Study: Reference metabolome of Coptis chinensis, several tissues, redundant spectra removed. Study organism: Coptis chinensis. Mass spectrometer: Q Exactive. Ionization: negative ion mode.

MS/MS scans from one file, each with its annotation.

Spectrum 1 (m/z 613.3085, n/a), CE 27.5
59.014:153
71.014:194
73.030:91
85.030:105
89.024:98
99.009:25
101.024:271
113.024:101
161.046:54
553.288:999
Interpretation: Peaks explained: 553.288 C25H45O13-, 101.024 C4H5O3-, 71.014 C3H3O2-. Likely formula C25H46O13 ([M+CH3COO]-, ion C27H49O15-).

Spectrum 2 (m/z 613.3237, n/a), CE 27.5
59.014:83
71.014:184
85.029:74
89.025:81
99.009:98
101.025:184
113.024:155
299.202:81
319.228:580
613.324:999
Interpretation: Main product ions: 319.228 C20H31O3-, 113.024 C5H5O3-, 101.025 C4H5O3-, 99.009 C4H3O3-, 71.014 C3H3O2-, 59.014 C2H3O2-. Likely formula C31H50O12 ([M-H]-, ion C31H49O12-). Class: Prenol lipids.
Ranked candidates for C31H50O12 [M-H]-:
- CC1(C)C(=O)CCC2(C)C3CCC4CC3(CCC12)CC4(O)COC1OC(COC2OCC(O)(CO)C2O)C(O)C(O)C1O 0.11
- CC1(C)C(=O)CCC2(C)C3CCC4CC3(CCC12)CC4(CO)OC1OC(COC2OCC(O)(CO)C2O)C(O)C(O)C1O 0.09
- CC1(COC2OC(COC3OCC(O)(CO)C3O)C(O)C(O)C2O)CCCC2(C)C1CCC13CC(CCC12)C(C(=O)O)C3 (in silico) 0.07
- CC1(O)CC23CCC4C(C)(C(=O)OC5OC(CO)C(O)C(O)C5OC5OCC(O)C(O)C5O)CCCC4(C)C2CCC1C3 0.03
- other 0.70

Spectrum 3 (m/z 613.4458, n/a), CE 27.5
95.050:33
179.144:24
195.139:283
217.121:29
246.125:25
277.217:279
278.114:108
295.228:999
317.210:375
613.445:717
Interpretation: No confident match or formula.

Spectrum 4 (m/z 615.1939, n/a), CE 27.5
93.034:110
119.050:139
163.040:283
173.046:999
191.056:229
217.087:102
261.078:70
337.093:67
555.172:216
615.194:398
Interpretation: Assigned ions: 555.172 C25H31O14-, 191.056 C7H11O6-, 173.046 C7H9O5-, 163.040 C9H7O3-. Ion formula C27H35O16-; adduct and structure open.

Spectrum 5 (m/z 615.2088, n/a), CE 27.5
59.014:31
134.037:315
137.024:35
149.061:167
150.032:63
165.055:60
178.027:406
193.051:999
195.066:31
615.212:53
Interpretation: Likely formula C31H36O13 ([M-H]-, ion C31H35O13-).

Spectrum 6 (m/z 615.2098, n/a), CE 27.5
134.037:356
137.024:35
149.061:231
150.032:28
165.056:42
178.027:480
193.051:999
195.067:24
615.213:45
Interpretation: Main product ions: 193.051 C10H9O4-, 149.061 C9H9O2-. Likely formula C31H36O13 ([M-H]-, ion C31H35O13-).

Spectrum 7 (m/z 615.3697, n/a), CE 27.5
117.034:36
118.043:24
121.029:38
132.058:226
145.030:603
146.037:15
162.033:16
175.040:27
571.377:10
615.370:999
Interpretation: Likely formula C39H52O6 ([M-H]-, ion C39H51O6-).

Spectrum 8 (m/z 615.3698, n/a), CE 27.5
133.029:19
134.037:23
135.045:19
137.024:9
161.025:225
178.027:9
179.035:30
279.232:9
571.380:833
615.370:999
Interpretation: Likely formula C39H52O6 ([M-H]-, ion C39H51O6-). Class: Prenol lipids.
Ranked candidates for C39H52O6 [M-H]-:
- CC1(C)CCC2(C(=O)O)CCC3(C)C(=C2C1)C=CC1C2(C)CCC(OC(=O)C=Cc4ccc(O)c(O)c4)C(C)(C)C2CCC13C (in silico) 0.20
- C=C1CCC2(C(=O)O)CCC3(C)C(=CCC4C5(C)CCC(OC(=O)C=Cc6ccc(O)c(O)c6)C(C)(C)C5CCC43C)C2C1C (in silico) 0.04
- other 0.76
